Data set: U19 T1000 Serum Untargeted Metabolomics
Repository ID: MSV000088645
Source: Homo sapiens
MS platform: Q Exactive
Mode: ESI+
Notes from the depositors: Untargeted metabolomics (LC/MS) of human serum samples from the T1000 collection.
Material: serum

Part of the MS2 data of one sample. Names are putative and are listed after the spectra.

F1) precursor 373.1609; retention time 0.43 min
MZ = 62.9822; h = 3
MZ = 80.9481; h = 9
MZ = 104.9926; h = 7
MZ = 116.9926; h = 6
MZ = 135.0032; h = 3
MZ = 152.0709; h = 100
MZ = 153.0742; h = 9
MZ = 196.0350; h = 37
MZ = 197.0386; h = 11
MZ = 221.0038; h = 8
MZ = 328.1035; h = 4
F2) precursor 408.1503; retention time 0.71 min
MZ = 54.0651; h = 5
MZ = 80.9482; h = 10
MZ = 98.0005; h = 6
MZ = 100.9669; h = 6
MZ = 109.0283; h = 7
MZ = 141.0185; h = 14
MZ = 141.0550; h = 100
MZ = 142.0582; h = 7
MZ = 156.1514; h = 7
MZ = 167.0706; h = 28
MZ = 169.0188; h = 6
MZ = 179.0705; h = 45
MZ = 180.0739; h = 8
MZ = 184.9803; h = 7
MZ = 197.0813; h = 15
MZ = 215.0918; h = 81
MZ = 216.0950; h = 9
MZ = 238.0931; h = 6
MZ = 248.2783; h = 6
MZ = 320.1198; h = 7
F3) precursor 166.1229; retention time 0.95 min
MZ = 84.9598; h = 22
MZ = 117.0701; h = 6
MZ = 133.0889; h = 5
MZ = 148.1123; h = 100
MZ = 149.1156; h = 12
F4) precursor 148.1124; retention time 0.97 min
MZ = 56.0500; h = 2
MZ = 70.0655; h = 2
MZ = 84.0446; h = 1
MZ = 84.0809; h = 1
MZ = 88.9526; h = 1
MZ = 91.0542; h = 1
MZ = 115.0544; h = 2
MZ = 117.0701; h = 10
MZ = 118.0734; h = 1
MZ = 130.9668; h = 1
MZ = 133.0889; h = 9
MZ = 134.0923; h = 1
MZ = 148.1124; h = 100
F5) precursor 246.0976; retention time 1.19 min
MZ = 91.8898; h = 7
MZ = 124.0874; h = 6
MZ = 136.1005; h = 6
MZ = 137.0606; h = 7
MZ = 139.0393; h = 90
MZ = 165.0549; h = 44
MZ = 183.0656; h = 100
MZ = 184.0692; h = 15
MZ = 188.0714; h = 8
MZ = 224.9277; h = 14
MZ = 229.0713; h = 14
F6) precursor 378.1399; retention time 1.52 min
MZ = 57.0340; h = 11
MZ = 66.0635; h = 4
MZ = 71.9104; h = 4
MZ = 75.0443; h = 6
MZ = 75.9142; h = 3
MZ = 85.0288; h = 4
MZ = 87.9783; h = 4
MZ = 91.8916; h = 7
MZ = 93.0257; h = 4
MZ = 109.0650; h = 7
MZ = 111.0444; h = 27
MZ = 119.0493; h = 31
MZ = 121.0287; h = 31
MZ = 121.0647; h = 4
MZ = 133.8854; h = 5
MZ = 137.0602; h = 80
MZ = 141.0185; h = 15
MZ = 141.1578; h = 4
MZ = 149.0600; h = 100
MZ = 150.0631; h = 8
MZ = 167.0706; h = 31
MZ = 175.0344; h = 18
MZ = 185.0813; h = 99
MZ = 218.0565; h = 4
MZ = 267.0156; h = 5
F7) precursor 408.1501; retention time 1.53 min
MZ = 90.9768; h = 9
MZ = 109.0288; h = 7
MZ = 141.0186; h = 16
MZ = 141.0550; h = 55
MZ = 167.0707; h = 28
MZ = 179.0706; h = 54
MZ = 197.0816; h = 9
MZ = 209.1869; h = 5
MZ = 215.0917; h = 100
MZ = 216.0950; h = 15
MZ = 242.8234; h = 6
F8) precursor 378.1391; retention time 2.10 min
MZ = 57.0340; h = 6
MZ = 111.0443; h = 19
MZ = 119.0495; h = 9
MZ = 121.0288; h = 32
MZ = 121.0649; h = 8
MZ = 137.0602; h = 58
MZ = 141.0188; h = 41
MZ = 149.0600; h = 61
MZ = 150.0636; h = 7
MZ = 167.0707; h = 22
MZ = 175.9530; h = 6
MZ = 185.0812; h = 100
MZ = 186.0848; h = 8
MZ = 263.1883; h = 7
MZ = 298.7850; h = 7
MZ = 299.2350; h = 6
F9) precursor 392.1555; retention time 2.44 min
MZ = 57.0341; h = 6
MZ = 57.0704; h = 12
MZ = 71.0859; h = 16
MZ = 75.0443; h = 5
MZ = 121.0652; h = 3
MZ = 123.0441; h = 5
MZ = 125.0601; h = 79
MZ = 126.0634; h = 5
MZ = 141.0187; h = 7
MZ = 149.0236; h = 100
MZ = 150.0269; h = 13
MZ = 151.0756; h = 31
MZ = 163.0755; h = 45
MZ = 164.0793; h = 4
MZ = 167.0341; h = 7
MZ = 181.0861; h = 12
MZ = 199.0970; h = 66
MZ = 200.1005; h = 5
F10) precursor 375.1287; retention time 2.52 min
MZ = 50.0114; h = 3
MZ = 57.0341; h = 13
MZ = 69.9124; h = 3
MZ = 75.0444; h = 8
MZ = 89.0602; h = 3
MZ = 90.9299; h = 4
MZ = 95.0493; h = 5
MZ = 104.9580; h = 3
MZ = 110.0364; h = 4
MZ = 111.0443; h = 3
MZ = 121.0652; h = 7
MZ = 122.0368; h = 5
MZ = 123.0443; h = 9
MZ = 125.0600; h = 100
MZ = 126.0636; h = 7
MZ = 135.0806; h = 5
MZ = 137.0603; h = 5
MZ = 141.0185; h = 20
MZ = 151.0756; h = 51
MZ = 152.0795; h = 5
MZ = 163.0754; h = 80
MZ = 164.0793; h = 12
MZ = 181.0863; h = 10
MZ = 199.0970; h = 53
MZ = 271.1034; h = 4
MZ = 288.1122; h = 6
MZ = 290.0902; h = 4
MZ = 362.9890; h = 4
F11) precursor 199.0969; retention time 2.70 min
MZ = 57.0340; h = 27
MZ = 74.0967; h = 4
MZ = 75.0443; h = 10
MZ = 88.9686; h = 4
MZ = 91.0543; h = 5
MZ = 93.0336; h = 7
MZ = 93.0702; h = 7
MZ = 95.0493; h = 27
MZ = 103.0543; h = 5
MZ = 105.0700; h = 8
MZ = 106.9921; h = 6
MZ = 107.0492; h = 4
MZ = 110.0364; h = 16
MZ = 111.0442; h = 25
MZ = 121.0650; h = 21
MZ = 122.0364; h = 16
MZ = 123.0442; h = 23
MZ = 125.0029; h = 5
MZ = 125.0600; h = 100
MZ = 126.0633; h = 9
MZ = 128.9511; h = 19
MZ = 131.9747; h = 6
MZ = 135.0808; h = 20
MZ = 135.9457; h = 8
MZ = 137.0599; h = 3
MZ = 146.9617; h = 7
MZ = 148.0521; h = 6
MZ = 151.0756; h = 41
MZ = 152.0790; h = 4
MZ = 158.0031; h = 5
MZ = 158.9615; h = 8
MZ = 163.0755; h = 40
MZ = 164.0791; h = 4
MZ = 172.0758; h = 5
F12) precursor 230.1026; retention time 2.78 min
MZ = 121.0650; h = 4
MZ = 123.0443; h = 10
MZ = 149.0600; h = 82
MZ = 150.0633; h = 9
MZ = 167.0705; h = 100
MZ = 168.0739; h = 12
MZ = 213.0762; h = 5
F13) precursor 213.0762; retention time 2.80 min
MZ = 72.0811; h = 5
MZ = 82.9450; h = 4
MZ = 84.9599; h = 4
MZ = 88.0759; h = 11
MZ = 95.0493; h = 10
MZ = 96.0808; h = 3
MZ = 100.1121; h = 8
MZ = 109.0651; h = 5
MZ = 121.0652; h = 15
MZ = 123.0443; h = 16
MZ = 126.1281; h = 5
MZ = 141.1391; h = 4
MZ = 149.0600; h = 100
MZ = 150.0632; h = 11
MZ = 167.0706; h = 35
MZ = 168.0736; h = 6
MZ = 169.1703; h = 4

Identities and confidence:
F1 (373.1609): Likely formula C16H21NO8 ([M+NH4]+, ion C16H25N2O8+). (p = 0.91).
Assigned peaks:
  221.0038 C5H5N2O8+ (loss of C11H20)
  152.0709 C8H10NO2+
  116.9926 C2HN2O4+
Candidates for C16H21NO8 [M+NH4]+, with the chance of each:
  CCOC(=O)C1OC(Oc2ccc(NC(C)=O)cc2)C(O)C(O)C1O (in silico), p=15%
  CC(=O)Nc1ccc(OC2OC(COC(C)=O)C(O)C(O)C2O)cc1, p=7%
  none of these, p=78%
F2 (408.1503): Likely formula C16H22O11 ([M+NH4]+, ion C16H26NO11+).
Assigned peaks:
  320.1198 C9H22NO11+ (loss of C7H4)
  238.0931 C8H16NO7+ (loss of C8H10O4)
  215.0918 C10H15O5+ (loss of C6H11NO6)
  197.0813 C10H13O4+
  179.0705 C10H11O3+
  167.0706 C9H11O3+
  141.0550 C7H9O3+
  141.0185 C6H5O4+
  109.0283 C6H5O2+
F3 (166.1229): The ion is C10H16NO+. Class: Benzene and substituted derivatives. (p = 1.00).
Assigned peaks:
  148.1123 C10H14N+ (loss of H2O)
  117.0701 C9H9+ (loss of CH7NO)
F4 (148.1124): The ion is C10H14N+. (p = 1.00).
Assigned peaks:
  148.1124 C10H14N+ (precursor)
  133.0889 C9H11N+•
  117.0701 C9H9+ (loss of CH5N)
  91.0542 C7H7+ (loss of C3H7N)
  84.0809 C5H10N+ (loss of C5H4)
  70.0655 C4H8N+ (loss of C6H6)
  56.0500 C3H6N+ (loss of C7H8)
F5 (246.0976): Likely formula C10H12O6 ([M+NH4]+, ion C10H16NO6+). (p = 0.98).
Assigned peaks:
  229.0713 C10H13O6+ (loss of NH3)
  183.0656 C9H11O4+ (loss of CH5NO2)
  165.0549 C9H9O3+ (loss of CH7NO3)
  139.0393 C7H7O3+ (loss of C3H9NO3)
  137.0606 C8H9O2+ (loss of C2H7NO4)
F6 (378.1399): Likely formula C15H20O10 ([M+NH4]+, ion C15H24NO10+). Class: Organooxygen compounds. (p = 0.98).
Assigned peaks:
  185.0813 C9H13O4+ (loss of C6H11NO6)
  167.0706 C9H11O3+
  149.0600 C9H9O2+
  141.0185 C6H5O4+
  137.0602 C8H9O2+
  121.0647 C8H9O+
  121.0287 C7H5O2+
  119.0493 C8H7O+
  111.0444 C6H7O2+
  109.0650 C7H9O+
  85.0288 C4H5O2+
  75.0443 C3H7O2+
  57.0340 C3H5O+
Candidates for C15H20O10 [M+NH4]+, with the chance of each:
  O=C(O)C1OC(Oc2ccccc2OCC(O)CO)C(O)C(O)C1O (in silico), p=15%
  none of these, p=85%
F7 (408.1501): Likely formula C16H22O11 ([M+NH4]+, ion C16H26NO11+).
Assigned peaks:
  215.0917 C10H15O5+ (loss of C6H11NO6)
  197.0816 C10H13O4+
  179.0706 C10H11O3+
  167.0707 C9H11O3+
  141.0550 C7H9O3+
  141.0186 C6H5O4+
  109.0288 C6H5O2+
F8 (378.1391): Likely formula C15H20O10 ([M+NH4]+, ion C15H24NO10+). Class: Organooxygen compounds.
Assigned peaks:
  185.0812 C9H13O4+ (loss of C6H11NO6)
  167.0707 C9H11O3+
  149.0600 C9H9O2+
  141.0188 C6H5O4+
  137.0602 C8H9O2+
  121.0649 C8H9O+
  121.0288 C7H5O2+
  119.0495 C8H7O+
  111.0443 C6H7O2+
  57.0340 C3H5O+
Candidates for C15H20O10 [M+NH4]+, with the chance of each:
  O=C(O)C1OC(Oc2ccccc2OCC(O)CO)C(O)C(O)C1O (in silico), p=15%
  none of these, p=85%
F9 (392.1555): Likely formula C16H22O10 ([M+NH4]+, ion C16H26NO10+). Class: Organooxygen compounds. (p = 1.00).
Assigned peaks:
  199.0970 C10H15O4+ (loss of C6H11NO6)
  181.0861 C10H13O3+
  167.0341 C8H7O4+
  163.0755 C10H11O2+
  151.0756 C9H11O2+
  149.0236 C8H5O3+
  141.0187 C6H5O4+
  125.0601 C7H9O2+
  123.0441 C7H7O2+
  75.0443 C3H7O2+
  71.0859 C5H11+
  57.0704 C4H9+
  57.0341 C3H5O+
F10 (375.1287): Likely formula C16H22O10 ([M+H]+, ion C16H23O10+). Class: Organooxygen compounds. (p = 0.97).
Assigned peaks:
  271.1034 C9H19O9+ (loss of C7H4O)
  199.0970 C10H15O4+ (loss of C6H8O6)
  181.0863 C10H13O3+ (loss of C6H10O7)
  163.0754 C10H11O2+
  151.0756 C9H11O2+
  141.0185 C6H5O4+
  137.0603 C8H9O2+
  135.0806 C9H11O+
  125.0600 C7H9O2+
  123.0443 C7H7O2+
  121.0652 C8H9O+
  95.0493 C6H7O+
  75.0444 C3H7O2+
  57.0341 C3H5O+
Candidates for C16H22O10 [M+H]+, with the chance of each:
  COc1ccccc1OCC(O)COC1OC(C(=O)O)C(O)C(O)C1O (in silico), p=7%
  COc1ccccc1OCC(CO)OC1OC(C(=O)O)C(O)C(O)C1O (in silico), p=5%
  none of these, p=88%
F11 (199.0969): Tentative: Guaifenesin (C10H14O4, [M+H]+), COc1ccccc1OCC(O)CO, or a close isomer. Class: Benzenoids / Phenol ethers.
Assigned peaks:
  163.0755 C10H11O2+ (loss of 2 H2O)
  151.0756 C9H11O2+ (loss of CH4O2)
  137.0599 C8H9O2+ (loss of C2H6O2)
  135.0808 C9H11O+ (loss of CH2O2 + H2O)
  125.0600 C7H9O2+ (loss of C3H6O2)
  123.0442 C7H7O2+ (loss of C3H8O2)
  122.0364 C7H6O2+•
  121.0650 C8H9O+ (loss of C2H6O3)
  111.0442 C6H7O2+ (loss of C4H8O2)
  110.0364 C6H6O2+•
  107.0492 C7H7O+ (loss of C3H8O3)
  105.0700 C8H9+ (loss of C2H6O4)
  103.0543 C8H7+ (loss of C2H8O4)
  95.0493 C6H7O+ (loss of C4H8O3)
  93.0702 C7H9+ (loss of C3H6O4)
  93.0336 C6H5O+ (loss of C4H10O3)
  91.0543 C7H7+ (loss of C3H8O4)
  75.0443 C3H7O2+ (loss of C7H8O2)
  57.0340 C3H5O+ (loss of C7H10O3)
F12 (230.1026): Likely formula C10H12O5 ([M+NH4]+, ion C10H16NO5+).
Assigned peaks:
  213.0762 C10H13O5+ (loss of NH3)
  167.0705 C9H11O3+ (loss of CH5NO2)
  149.0600 C9H9O2+ (loss of CH7NO3)
  123.0443 C7H7O2+ (loss of C3H9NO3)
  121.0650 C8H9O+ (loss of C2H7NO4)
F13 (213.0762): Likely formula C10H12O5 ([M+H]+, ion C10H13O5+). (p = 0.96).
Assigned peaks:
  167.0706 C9H11O3+ (loss of CH2O2)
  149.0600 C9H9O2+ (loss of CH2O2 + H2O)
  123.0443 C7H7O2+ (loss of C3H6O3)
  121.0652 C8H9O+ (loss of C2H4O4)
  109.0651 C7H9O+ (loss of C3H4O4)
  95.0493 C6H7O+ (loss of C4H6O4)
